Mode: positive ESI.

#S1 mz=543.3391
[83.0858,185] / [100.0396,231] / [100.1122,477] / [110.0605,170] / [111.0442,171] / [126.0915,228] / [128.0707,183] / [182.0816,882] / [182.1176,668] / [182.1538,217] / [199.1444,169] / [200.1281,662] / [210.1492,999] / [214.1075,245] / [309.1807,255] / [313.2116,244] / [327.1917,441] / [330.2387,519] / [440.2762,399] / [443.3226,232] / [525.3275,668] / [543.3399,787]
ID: C26H47N4O8+; most likely C26H46N4O8 as [M+H]+. No structure assigned. tR 296 s.
Peak assignments: 83.0858 C6H11+ | 100.0396 C4H6NO2+ | 100.1122 C6H14N+ | 110.0605 C6H8NO+ | 111.0442 C6H7O2+ | 126.0915 C7H12NO+ | 128.0707 C6H10NO2+ | 182.0816 C9H12NO3+ | 182.1176 C10H16NO2+ | 182.1538 C11H20NO+ | 199.1444 C10H19N2O2+ | 200.1281 C10H18NO3+ | 210.1492 C12H20NO2+ | 214.1075 C10H16NO4+ | 309.1807 C16H25N2O4+ | 313.2116 C16H29N2O4+ | 327.1917 C16H27N2O5+ | 330.2387 C16H32N3O4+ | 440.2762 C22H38N3O6+ | 443.3226 C22H43N4O5+ | 525.3275 C26H45N4O7+ (loss of H2O) | 543.3399 precursor

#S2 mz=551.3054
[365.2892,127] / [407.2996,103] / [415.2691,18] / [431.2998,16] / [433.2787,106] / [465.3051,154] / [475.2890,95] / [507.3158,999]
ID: C25H44N4NaO8+; most likely C25H44N4O8 as [M+Na]+. No structure assigned. This ion alone may not settle the call. tR 293 s.
Peak assignments: 465.3051 C22H42N4NaO5+ (loss of C3H2O3) | 475.2890 C23H40N4NaO5+ (loss of C2H4O3) | 507.3158 C24H44N4NaO6+ (loss of CO2)

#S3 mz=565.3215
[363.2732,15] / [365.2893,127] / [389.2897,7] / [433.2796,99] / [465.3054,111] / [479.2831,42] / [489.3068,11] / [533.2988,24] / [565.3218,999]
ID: C26H46N4NaO8+; most likely C26H46N4O8 as [M+Na]+. No structure assigned. This ion alone may not settle the call. tR 296 s.
Peak assignments: 363.2732 C18H36N4NaO2+ | 389.2897 C20H38N4NaO2+ | 433.2796 C21H38N4NaO4+ | 465.3054 C22H42N4NaO5+ | 479.2831 C22H40N4NaO6+ (loss of C4H6O2) | 565.3218 precursor

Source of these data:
Organism: Pseudo-nitzschia multiseries
Instrument: Q-Exactive
Material: culture dissolved organic matter
Extract: filtered (DOM)
Study: Pseudonitzschia Metabolomes
